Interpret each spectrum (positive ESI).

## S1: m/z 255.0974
MZ=70.065, RelativeIntensity=0.040
MZ=85.029, RelativeIntensity=0.125, ion=C4H5O2+ (loss of C7H10N2O3)
MZ=102.055, RelativeIntensity=0.055, ion=C4H8NO2+ (loss of C7H7NO3)
MZ=126.055, RelativeIntensity=0.460, ion=C6H8NO2+ (loss of C5H7NO3)
MZ=130.050, RelativeIntensity=1.000, ion=C5H8NO3+ (loss of C6H7NO2)
MZ=131.054, RelativeIntensity=0.053
MZ=137.046, RelativeIntensity=0.089
MZ=180.065, RelativeIntensity=0.077, ion=C9H10NO3+ (loss of C2H5NO2)
MZ=195.064, RelativeIntensity=0.086
MZ=255.100, RelativeIntensity=0.080, ion=C11H15N2O5+ precursor
Interpretation: Ion formula C11H15N2O5+; adduct and structure open. Likely class: Carboxylic acids and derivatives. (p = 1.00). Eluted at 0.3 min.

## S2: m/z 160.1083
MZ=69.070, RelativeIntensity=0.230, ion=C5H9+ (loss of CH5N3O2)
MZ=85.065, RelativeIntensity=0.119, ion=C5H9O+ (loss of CH5N3O)
MZ=90.055, RelativeIntensity=0.098, ion=C3H8NO2+ (loss of C3H6N2)
MZ=97.065, RelativeIntensity=0.456
MZ=113.060, RelativeIntensity=0.117
MZ=113.964, RelativeIntensity=0.184
MZ=118.086, RelativeIntensity=1.000, ion=C5H12NO2+ (loss of CH2N2)
MZ=125.060, RelativeIntensity=0.100
MZ=132.077, RelativeIntensity=0.166, ion=C4H10N3O2+ (loss of C2H4)
MZ=160.108, RelativeIntensity=0.744, ion=C6H14N3O2+ precursor
Interpretation: Ion C6H14N3O2+, likely [M+H]+ of C6H13N3O2; structure open. (p = 0.91). Eluted at 0.4 min.

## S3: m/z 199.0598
MZ=74.097, RelativeIntensity=0.132
MZ=95.049, RelativeIntensity=0.526, ion=C6H7O+ (loss of C3H4O4)
MZ=99.080, RelativeIntensity=0.136, ion=C6H11O+ (loss of C3O4)
MZ=123.044, RelativeIntensity=0.240, ion=C7H7O2+ (loss of C2H4O3)
MZ=135.080, RelativeIntensity=0.214
MZ=139.075, RelativeIntensity=0.134
MZ=140.047, RelativeIntensity=1.000, ion=C7H8O3+•
MZ=153.091, RelativeIntensity=0.179
MZ=155.070, RelativeIntensity=0.275, ion=C8H11O3+ (loss of CO2)
MZ=171.086, RelativeIntensity=0.153
Interpretation: Ion formula C9H11O5+; adduct and structure open. Likely class: Benzene and substituted derivatives. (p = 1.00). Eluted at 0.9 min.

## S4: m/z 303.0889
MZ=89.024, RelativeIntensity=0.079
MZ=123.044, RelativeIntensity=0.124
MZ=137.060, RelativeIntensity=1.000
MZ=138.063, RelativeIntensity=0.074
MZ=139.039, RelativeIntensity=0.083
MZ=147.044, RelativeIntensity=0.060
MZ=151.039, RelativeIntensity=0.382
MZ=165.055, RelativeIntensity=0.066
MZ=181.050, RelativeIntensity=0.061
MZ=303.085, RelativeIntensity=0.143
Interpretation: Not annotated. Eluted at 1.0 min.

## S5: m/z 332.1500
MZ=105.034, RelativeIntensity=0.090, ion=C7H5O+
MZ=137.060, RelativeIntensity=0.131, ion=C8H9O2+ (loss of C10H13NO3)
MZ=149.060, RelativeIntensity=1.000, ion=C9H9O2+ (loss of C9H13NO3)
MZ=150.063, RelativeIntensity=0.100
MZ=167.071, RelativeIntensity=0.148, ion=C9H11O3+ (loss of C9H11NO2)
Interpretation: Ion formula C18H22NO5+; adduct and structure open. (p = 0.93). Eluted at 1.0 min.

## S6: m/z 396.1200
MZ=70.066, RelativeIntensity=0.038
MZ=106.065, RelativeIntensity=1.000, ion=C7H8N+
MZ=140.068, RelativeIntensity=0.062
MZ=160.043, RelativeIntensity=0.281, ion=C6H10NO2S+
MZ=189.069, RelativeIntensity=0.192
MZ=195.099, RelativeIntensity=0.058
MZ=196.095, RelativeIntensity=0.053
MZ=197.078, RelativeIntensity=0.048
MZ=223.094, RelativeIntensity=0.203, ion=C7H15N2O6+ (loss of C10H7NS)
MZ=245.060, RelativeIntensity=0.397, ion=C9H13N2O4S+ (loss of C8H9NO2)
Interpretation: Ion C17H22N3O6S+, likely [M+H]+ of C17H21N3O6S; structure open. Likely class: Carboxylic acids and derivatives. (p = 0.94). Eluted at 1.4 min.
Structure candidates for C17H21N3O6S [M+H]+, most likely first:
- CC1(C)SC(C(NC(=O)C(N)c2ccccc2)C(=O)O)N(C=O)C1C(=O)O (0.28)
- CC1(C)SC(C(NC(=O)C(NC=O)c2ccccc2)C(=O)O)NC1C(=O)O (in silico) (0.06)
- none of these (0.66)

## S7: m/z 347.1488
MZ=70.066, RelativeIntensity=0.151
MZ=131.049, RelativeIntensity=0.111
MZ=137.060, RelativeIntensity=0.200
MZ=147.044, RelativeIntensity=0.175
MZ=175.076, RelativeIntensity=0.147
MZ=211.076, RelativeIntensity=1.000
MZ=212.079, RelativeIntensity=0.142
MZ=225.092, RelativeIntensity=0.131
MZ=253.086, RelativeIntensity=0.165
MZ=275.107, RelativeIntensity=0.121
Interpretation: Unassigned. Eluted at 1.8 min.

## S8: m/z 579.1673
MZ=89.060, RelativeIntensity=0.042, ion=C4H9O2+
MZ=181.050, RelativeIntensity=0.093, ion=C9H9O4+
MZ=205.047, RelativeIntensity=0.134, ion=C9H10NaO4+
MZ=237.073, RelativeIntensity=0.101, ion=C10H14NaO5+
MZ=281.135, RelativeIntensity=0.083, ion=C13H22NaO5+
MZ=283.151, RelativeIntensity=0.121, ion=C13H24NaO5+
MZ=319.114, RelativeIntensity=0.094, ion=C15H20NaO6+
MZ=321.131, RelativeIntensity=0.078, ion=C15H22NaO6+
MZ=323.146, RelativeIntensity=0.044, ion=C15H24NaO6+
MZ=579.169, RelativeIntensity=1.000, ion=C25H32NaO14+ precursor
Interpretation: Ion C25H32NaO14+, likely [M+Na]+ of C25H32O14; structure open. Likely class: Tannins. (p = 0.96). Eluted at 1.8 min.
Structure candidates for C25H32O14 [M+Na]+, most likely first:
- COc1cc(C(O)C(O)CO)ccc1OC1OC(COC(=O)c2cc(OC)c(O)c(OC)c2)C(O)C(O)C1O (in silico) (0.16)
- none of these (0.84)

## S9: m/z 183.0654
MZ=67.055, RelativeIntensity=0.030, ion=C5H7+ (loss of C4H4O4)
MZ=95.049, RelativeIntensity=0.761, ion=C6H7O+ (loss of C3H4O3)
MZ=96.052, RelativeIntensity=0.051
MZ=105.045, RelativeIntensity=0.025
MZ=123.044, RelativeIntensity=1.000, ion=C7H7O2+ (loss of C2H4O2)
MZ=124.047, RelativeIntensity=0.085
MZ=140.047, RelativeIntensity=0.261, ion=C7H8O3+•
MZ=155.070, RelativeIntensity=0.312, ion=C8H11O3+ (loss of CO)
MZ=156.074, RelativeIntensity=0.030
MZ=183.065, RelativeIntensity=0.073, ion=C9H11O4+ precursor
Interpretation: C9H10O4, seen as [M+H]+. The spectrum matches Syringaldehyde, COc1cc(C=O)cc(OC)c1O (MSI level 2). Compound class: Benzenoids > Phenols. Eluted at 1.9 min.

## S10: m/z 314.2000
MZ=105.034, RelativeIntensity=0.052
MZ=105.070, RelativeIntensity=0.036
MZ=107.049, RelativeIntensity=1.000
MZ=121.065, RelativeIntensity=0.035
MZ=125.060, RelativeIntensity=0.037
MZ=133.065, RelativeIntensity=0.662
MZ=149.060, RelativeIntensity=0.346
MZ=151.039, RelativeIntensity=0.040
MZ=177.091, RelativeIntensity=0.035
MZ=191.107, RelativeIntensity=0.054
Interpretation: Unknown. Eluted at 2.3 min.

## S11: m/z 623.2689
MZ=85.029, RelativeIntensity=0.144, ion=C4H5O2+
MZ=103.039, RelativeIntensity=0.173, ion=C4H7O3+
MZ=107.049, RelativeIntensity=1.000, ion=C7H7O+
MZ=108.053, RelativeIntensity=0.062
MZ=127.039, RelativeIntensity=0.219, ion=C6H7O3+
MZ=133.065, RelativeIntensity=0.210, ion=C9H9O+
MZ=145.050, RelativeIntensity=0.103, ion=C6H9O4+
MZ=147.081, RelativeIntensity=0.093, ion=C10H11O+
MZ=187.112, RelativeIntensity=0.222, ion=C13H15O+
MZ=281.154, RelativeIntensity=0.114, ion=C19H21O2+
Interpretation: Ion formula C31H43O13+; adduct and structure open. (p = 0.99). Eluted at 2.4 min.

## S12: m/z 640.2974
MZ=85.029, RelativeIntensity=0.127, ion=C4H5O2+
MZ=103.039, RelativeIntensity=0.156, ion=C4H7O3+
MZ=107.049, RelativeIntensity=1.000, ion=C7H7O+
MZ=127.039, RelativeIntensity=0.212, ion=C6H7O3+
MZ=133.065, RelativeIntensity=0.255, ion=C9H9O+
MZ=145.050, RelativeIntensity=0.130, ion=C6H9O4+
MZ=147.081, RelativeIntensity=0.113, ion=C10H11O+
MZ=163.060, RelativeIntensity=0.074, ion=C6H11O5+
MZ=187.112, RelativeIntensity=0.275, ion=C13H15O+
MZ=281.153, RelativeIntensity=0.210, ion=C19H21O2+
Interpretation: Ion C31H46NO13+, likely [M+NH4]+ of C31H42O13; structure open. (p = 0.99). Eluted at 2.4 min.

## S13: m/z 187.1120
MZ=81.070, RelativeIntensity=0.075, ion=C6H9+ (loss of C7H6O)
MZ=95.086, RelativeIntensity=0.108, ion=C7H11+ (loss of C6H4O)
MZ=107.049, RelativeIntensity=0.138, ion=C7H7O+ (loss of C6H8)
MZ=113.024, RelativeIntensity=0.076
MZ=123.081, RelativeIntensity=0.072
MZ=133.065, RelativeIntensity=0.114, ion=C9H9O+ (loss of C4H6)
MZ=145.065, RelativeIntensity=0.456, ion=C10H9O+ (loss of C3H6)
MZ=159.081, RelativeIntensity=0.094, ion=C11H11O+ (loss of C2H4)
MZ=169.086, RelativeIntensity=0.103
MZ=187.112, RelativeIntensity=1.000, ion=C13H15O+ precursor
Interpretation: Ion formula C13H15O+; adduct and structure open. (p = 0.93). Eluted at 2.5 min.

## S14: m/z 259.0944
MZ=69.070, RelativeIntensity=0.094, ion=C5H9+ (loss of C8H7NaO4)
MZ=81.070, RelativeIntensity=0.114, ion=C6H9+ (loss of C7H7NaO4)
MZ=95.086, RelativeIntensity=0.093, ion=C7H11+ (loss of C6H5NaO4)
MZ=97.065, RelativeIntensity=0.120, ion=C6H9O+ (loss of C7H7NaO3)
MZ=107.086, RelativeIntensity=0.095, ion=C8H11+ (loss of C5H5NaO4)
MZ=121.102, RelativeIntensity=0.072, ion=C9H13+ (loss of C4H3NaO4)
MZ=125.096, RelativeIntensity=0.064
MZ=135.117, RelativeIntensity=0.115, ion=C10H15+ (loss of C3HNaO4)
MZ=197.154, RelativeIntensity=0.075
MZ=259.094, RelativeIntensity=1.000, ion=C13H16NaO4+ precursor
Interpretation: Ion C13H16NaO4+, likely [M+Na]+ of C13H16O4; structure open. (p = 0.93). Eluted at 3.0 min.

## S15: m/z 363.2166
MZ=67.055, RelativeIntensity=0.521, ion=C5H7+
MZ=81.070, RelativeIntensity=0.459, ion=C6H9+
MZ=95.086, RelativeIntensity=0.580, ion=C7H11+
MZ=97.101, RelativeIntensity=0.575, ion=C7H13+
MZ=107.086, RelativeIntensity=0.583, ion=C8H11+
MZ=109.101, RelativeIntensity=0.545, ion=C8H13+
MZ=125.096, RelativeIntensity=0.724
MZ=289.180, RelativeIntensity=0.505, ion=C18H25O3+ (loss of C3H6O2)
MZ=291.195, RelativeIntensity=0.477, ion=C18H27O3+ (loss of C3H4O2)
MZ=363.216, RelativeIntensity=1.000, ion=C21H31O5+ precursor
Interpretation: Ion formula C21H31O5+; adduct and structure open. (p = 0.99). Eluted at 3.2 min.

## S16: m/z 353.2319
MZ=71.086, RelativeIntensity=0.072, ion=C5H11+
MZ=81.070, RelativeIntensity=0.097, ion=C6H9+
MZ=93.070, RelativeIntensity=0.139, ion=C7H9+
MZ=95.086, RelativeIntensity=0.099, ion=C7H11+
MZ=99.044, RelativeIntensity=0.069
MZ=99.081, RelativeIntensity=0.077, ion=C6H11O+
MZ=107.086, RelativeIntensity=0.083, ion=C8H11+
MZ=123.081, RelativeIntensity=0.067
MZ=125.096, RelativeIntensity=0.078
MZ=353.232, RelativeIntensity=1.000, ion=C20H33O5+ precursor
Interpretation: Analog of FA 20:3;O2; mass difference +13.9793, +O -H2. (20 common, 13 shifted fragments) That gives C20H32O5 ([M+H]+). Treat the relationship as a lead only. Eluted at 3.3 min.

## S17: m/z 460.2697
MZ=81.070, RelativeIntensity=0.047, ion=C6H9+
MZ=83.049, RelativeIntensity=0.043, ion=C5H7O+
MZ=95.086, RelativeIntensity=0.055, ion=C7H11+
MZ=97.065, RelativeIntensity=0.046, ion=C6H9O+
MZ=107.086, RelativeIntensity=0.104, ion=C8H11+
MZ=109.101, RelativeIntensity=0.045, ion=C8H13+
MZ=119.086, RelativeIntensity=1.000, ion=C9H11+
MZ=120.089, RelativeIntensity=0.098
MZ=125.096, RelativeIntensity=0.068
MZ=135.080, RelativeIntensity=0.269, ion=C9H11O+
Interpretation: Ion C25H35N5NaO2+; neutral C25H35N5O2, RDBE 11; structure open. Eluted at 3.6 min.

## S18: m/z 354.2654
MZ=81.070, RelativeIntensity=0.138, ion=C6H9+
MZ=95.086, RelativeIntensity=0.128, ion=C7H11+
MZ=109.101, RelativeIntensity=0.146, ion=C8H13+
MZ=137.096, RelativeIntensity=0.138, ion=C9H13O+
MZ=154.123, RelativeIntensity=1.000, ion=C9H16NO+
MZ=172.133, RelativeIntensity=0.593, ion=C9H18NO2+ (loss of C11H18O2)
MZ=196.133, RelativeIntensity=0.462, ion=C11H18NO2+ (loss of C9H18O2)
MZ=277.216, RelativeIntensity=0.129, ion=C18H29O2+ (loss of C2H7NO2)
MZ=294.242, RelativeIntensity=0.191, ion=C18H32NO2+ (loss of C2H4O2)
MZ=354.265, RelativeIntensity=0.190, ion=C20H36NO4+ precursor
Interpretation: Ion formula C20H36NO4+; adduct and structure open. (p = 0.98). Eluted at 3.7 min.

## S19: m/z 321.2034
MZ=71.086, RelativeIntensity=0.042, ion=C5H11+
MZ=81.070, RelativeIntensity=0.043, ion=C6H9+
MZ=93.070, RelativeIntensity=0.030, ion=C7H9+
MZ=95.086, RelativeIntensity=0.042, ion=C7H11+
MZ=99.080, RelativeIntensity=0.031, ion=C6H11O+
MZ=109.101, RelativeIntensity=0.028, ion=C8H13+
MZ=165.128, RelativeIntensity=0.072, ion=C11H17O+ (loss of C6H13NaO3)
MZ=261.222, RelativeIntensity=0.043
MZ=303.232, RelativeIntensity=0.045
MZ=321.204, RelativeIntensity=1.000, ion=C17H30NaO4+ precursor
Interpretation: Ion C17H30NaO4+, likely [M+Na]+ of C17H30O4; structure open. This ion alone may not settle the call. (p = 0.91). Eluted at 3.7 min.

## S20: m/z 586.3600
MZ=59.050, RelativeIntensity=0.411, ion=C3H7O+
MZ=83.086, RelativeIntensity=0.380, ion=C6H11+
MZ=89.060, RelativeIntensity=0.556, ion=C4H9O2+
MZ=97.101, RelativeIntensity=0.595, ion=C7H13+
MZ=107.086, RelativeIntensity=0.377, ion=C8H11+
MZ=109.101, RelativeIntensity=0.417, ion=C8H13+
MZ=125.096, RelativeIntensity=0.793
MZ=133.086, RelativeIntensity=0.345, ion=C6H13O3+
MZ=189.112, RelativeIntensity=0.430, ion=C9H17O4+
MZ=227.128, RelativeIntensity=1.000, ion=C12H19O4+
Interpretation: Ion formula C30H52NO10+; adduct and structure open. This ion alone may not settle the call. (p = 0.94). Eluted at 3.7 min.

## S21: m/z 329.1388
MZ=55.018, RelativeIntensity=0.126, ion=C3H3O+
MZ=105.034, RelativeIntensity=0.121, ion=C7H5O+
MZ=119.049, RelativeIntensity=0.385, ion=C8H7O+
MZ=125.096, RelativeIntensity=0.343
MZ=128.107, RelativeIntensity=0.099
MZ=149.060, RelativeIntensity=0.732, ion=C9H9O2+ (loss of C10H12O3)
MZ=150.063, RelativeIntensity=0.074
MZ=156.138, RelativeIntensity=0.094
MZ=163.076, RelativeIntensity=1.000, ion=C10H11O2+ (loss of C9H10O3)
MZ=164.079, RelativeIntensity=0.106
Interpretation: Ion C19H21O5+, likely [M+H]+ of C19H20O5; structure open. Likely class: Benzene and substituted derivatives. (p = 0.96). Eluted at 4.0 min.

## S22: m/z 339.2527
MZ=79.054, RelativeIntensity=0.506, ion=C6H7+
MZ=81.070, RelativeIntensity=0.813, ion=C6H9+
MZ=93.070, RelativeIntensity=0.844, ion=C7H9+
MZ=95.086, RelativeIntensity=0.734, ion=C7H11+
MZ=107.086, RelativeIntensity=0.520, ion=C8H11+
MZ=121.101, RelativeIntensity=1.000, ion=C9H13+
MZ=209.118, RelativeIntensity=0.803, ion=C12H17O3+ (loss of C8H18O)
MZ=237.112, RelativeIntensity=0.749
MZ=321.242, RelativeIntensity=0.830, ion=C20H33O3+ (loss of H2O)
MZ=339.253, RelativeIntensity=0.429, ion=C20H35O4+ precursor
Interpretation: Ion C20H35O4+, likely [M+H]+ of C20H34O4; structure open. (p = 0.86). Eluted at 4.1 min.

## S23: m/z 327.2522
MZ=57.070, RelativeIntensity=0.637, ion=C4H9+
MZ=69.070, RelativeIntensity=0.894, ion=C5H9+
MZ=71.086, RelativeIntensity=0.624, ion=C5H11+
MZ=81.070, RelativeIntensity=0.967, ion=C6H9+
MZ=83.086, RelativeIntensity=0.900, ion=C6H11+
MZ=93.070, RelativeIntensity=0.439, ion=C7H9+
MZ=95.086, RelativeIntensity=1.000, ion=C7H11+
MZ=97.101, RelativeIntensity=0.990, ion=C7H13+
MZ=107.086, RelativeIntensity=0.429, ion=C8H11+
MZ=109.101, RelativeIntensity=0.625, ion=C8H13+
Interpretation: Ion formula C19H35O4+; adduct and structure open. (p = 1.00). Eluted at 4.1 min.

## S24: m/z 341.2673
MZ=69.070, RelativeIntensity=0.016, ion=C5H9+
MZ=81.070, RelativeIntensity=0.021, ion=C6H9+
MZ=83.086, RelativeIntensity=0.014, ion=C6H11+
MZ=95.086, RelativeIntensity=0.024, ion=C7H11+
MZ=97.101, RelativeIntensity=0.013, ion=C7H13+
MZ=109.101, RelativeIntensity=0.014, ion=C8H13+
MZ=121.101, RelativeIntensity=0.020, ion=C9H13+
MZ=135.117, RelativeIntensity=0.017, ion=C10H15+
MZ=265.253, RelativeIntensity=0.012, ion=C18H33O+ (loss of C2H4O3)
MZ=341.267, RelativeIntensity=1.000, ion=C20H37O4+ precursor
Interpretation: Ion formula C20H37O4+; adduct and structure open. (p = 1.00). Eluted at 4.4 min.

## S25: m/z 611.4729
MZ=57.070, RelativeIntensity=0.395, ion=C4H9+
MZ=71.086, RelativeIntensity=0.440, ion=C5H11+
MZ=73.065, RelativeIntensity=0.094, ion=C4H9O+
MZ=81.070, RelativeIntensity=0.096, ion=C6H9+
MZ=83.086, RelativeIntensity=0.096, ion=C6H11+
MZ=85.101, RelativeIntensity=0.307, ion=C6H13+
MZ=87.044, RelativeIntensity=0.516, ion=C4H7O2+
MZ=89.060, RelativeIntensity=1.000, ion=C4H9O2+
MZ=133.086, RelativeIntensity=0.466, ion=C6H13O3+
MZ=177.113, RelativeIntensity=0.117, ion=C8H17O4+
Interpretation: Ion formula C32H67O10+; adduct and structure open. This ion alone may not settle the call. (p = 0.94). Eluted at 4.9 min.

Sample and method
Source: Homo sapiens
Acquired on: Q Exactive
This injection: material: oral cavity swab; time: day 1; method: C18 reverse phase, positive ESI, Q Exactive; extract: ethanol-water (9:1)
Accession: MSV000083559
